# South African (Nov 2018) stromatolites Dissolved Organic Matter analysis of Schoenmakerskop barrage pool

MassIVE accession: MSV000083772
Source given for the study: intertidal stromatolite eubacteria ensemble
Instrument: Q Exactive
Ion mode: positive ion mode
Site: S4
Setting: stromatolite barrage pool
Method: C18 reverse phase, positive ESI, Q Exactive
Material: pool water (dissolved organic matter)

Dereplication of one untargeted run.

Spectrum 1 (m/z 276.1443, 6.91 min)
Major (over 20%) | 87.0441 [C4H7O2+]; 155.0702 [C8H11O3+]; 173.0807 [C8H13O4+]; 259.1175 [C12H19O6+]
Moderate (5 to 20%) | 241.1069 [C12H17O5+]; 276.1435 [C12H22NO6+ (precursor)]
Minor (up to 5%) | 93.0699; 105.0545; 111.0804; 145.0838; 191.0915; 217.1068; 230.1174; 258.1136
Interpretation: Ion formula C12H22NO6+; adduct and structure open. Confidence 1.00.

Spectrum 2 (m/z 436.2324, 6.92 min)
Major (over 20%) | 107.0855 [C8H11+]; 109.0648 [C7H9O+]; 327.1591 [C20H23O4+]; 337.1422 [C21H21O4+]; 337.1802 [C22H25O3+]; 341.1378 [C20H21O5+]; 341.1691; 355.1534 [C21H23O5+]; 355.1908 [C22H27O4+]; 373.1610; 373.2069; 383.1468; 383.1862 [C23H27O5+]; 401.1584; 401.1966 [C23H29O6+]; 418.1876; 419.1613; 419.2100
Interpretation: C23H34NO7+; most likely C23H30O7 as [M+NH4]+. No structure assigned. Confidence 0.91.

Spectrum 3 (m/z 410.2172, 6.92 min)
Major (over 20%) | 83.0492 [C5H7O+]; 329.1754 [C20H25O4+]; 347.1491 [C19H23O6+]; 347.1868; 357.1703 [C21H25O5+]; 375.1428; 375.1815 [C21H27O6+]; 393.1923
Moderate (5 to 20%) | 109.0649 [C7H9O+]; 151.0753 [C9H11O2+]; 269.1513; 275.0915; 287.1647 [C18H23O3+]; 311.1647 [C20H23O3+]; 315.1597 [C19H23O4+]; 329.1379 [C19H21O5+]; 361.1656 [C20H25O6+]; 393.1531
Interpretation: C21H32NO7+; most likely C21H28O7 as [M+NH4]+. No structure assigned. Confidence 0.96.

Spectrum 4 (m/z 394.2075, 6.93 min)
Major (over 20%) | 83.0493 [C5H7O+]; 87.0441 [C4H7O2+]; 101.0597 [C5H9O2+]; 105.0546 [C4H9O3+]; 155.0702 [C8H11O3+]; 169.0860 [C9H13O3+]; 173.0810 [C8H13O4+]; 187.0964 [C9H15O4+]; 191.0912 [C8H15O5+]
Moderate (5 to 20%) | 205.1066 [C9H17O5+]; 273.1324 [C13H21O6+]; 291.1441 [C13H23O7+]; 331.1527; 341.1740; 359.1475; 359.1847; 377.1578; 377.1958
Interpretation: C17H32NO9+; most likely C17H28O9 as [M+NH4]+. No structure assigned. Confidence 0.99.
Candidates for C17H28O9 [M+NH4]+, with the chance of each: CCC(O)CC(=O)OC(C)CC(=O)OC(C)CC(=O)OC(C)CC(=O)O (in silico): 9%; COC(=O)CC(C)OC(=O)CC(C)OC(=O)CC(C)OC(=O)CC(C)O (in silico): 3%; not listed: 88%

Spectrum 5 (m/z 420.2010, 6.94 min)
Major (over 20%) | 371.1491 [C21H23O6+]; 385.1640 [C22H25O6+]; 403.1735; 420.2038 [C22H30NO7+ (precursor)]
Moderate (5 to 20%) | 123.0802; 283.1326 [C18H19O3+]; 293.1172 [C19H17O3+]; 311.1642 [C20H23O3+]; 339.1591 [C21H23O4+]; 343.1533 [C20H23O5+]; 353.1370; 356.1922; 357.1693 [C21H25O5+]; 367.1531 [C22H23O5+]; 367.1920; 385.2029; 402.1973; 403.2142
Interpretation: C22H30NO7+; most likely C22H26O7 as [M+NH4]+. No structure assigned. Confidence 0.93.

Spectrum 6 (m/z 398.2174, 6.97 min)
Major (over 20%) | 243.1381; 271.1690 [C18H23O2+]; 299.1642 [C19H23O3+]; 303.1592 [C18H23O4+]; 317.1747 [C19H25O4+]; 321.1697 [C18H25O5+]; 335.1486 [C18H23O6+]; 335.1855 [C19H27O5+]; 336.2174 [C19H30NO4+]; 345.1696 [C20H25O5+]; 363.1423; 363.1809 [C20H27O6+]; 381.1518; 381.1907 [C20H29O7+]
Moderate (5 to 20%) | 101.0598 [C5H9O2+]; 109.0648 [C7H9O+]; 111.0804 [C7H11O+]; 257.1527 [C17H21O2+]
Interpretation: Ion formula C20H32NO7+; adduct and structure open. Confidence 1.00.

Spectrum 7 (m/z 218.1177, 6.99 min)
Major (over 20%) | 162.0549 [C9H8NO2+]; 190.0861 [C11H12NO2+]; 218.1175 [C13H16NO2+ (precursor)]
Moderate (5 to 20%) | 144.0443 [C9H6NO+]; 147.0804 [C10H11O+]
Minor (up to 5%) | 119.0491; 147.0438 [C9H7O2+]; 188.0707
Interpretation: C13H16NO2+; most likely C13H15NO2 as [M+H]+. No structure assigned. Confidence 0.89.
Candidates for C13H15NO2 [M+H]+, with the chance of each: 2,4-diethoxyquinoline, CCOc1cc(OCC)c2ccccc2n1: 22%; not listed: 78%

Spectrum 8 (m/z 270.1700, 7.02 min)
Major (over 20%) | 81.0700 [C6H9+]; 99.0805 [C6H11O+]; 107.0855 [C8H11+]; 109.0648 [C7H9O+]; 119.0854 [C9H11+]; 121.1012; 147.1168 [C11H15+]; 149.0961 [C10H13O+]; 151.0753 [C9H11O2+]; 155.0703 [C8H11O3+]; 161.1323 [C12H17+]; 179.0699; 189.1273 [C13H17O+]; 197.0802 [C10H13O4+]; 207.1379 [C13H19O2+]; 217.1224 [C14H17O2+]; 235.1328 [C14H19O3+]; 253.1437 [C14H21O4+]
Interpretation: C14H24NO4+; most likely C14H20O4 as [M+NH4]+. No structure assigned. Confidence 0.99.
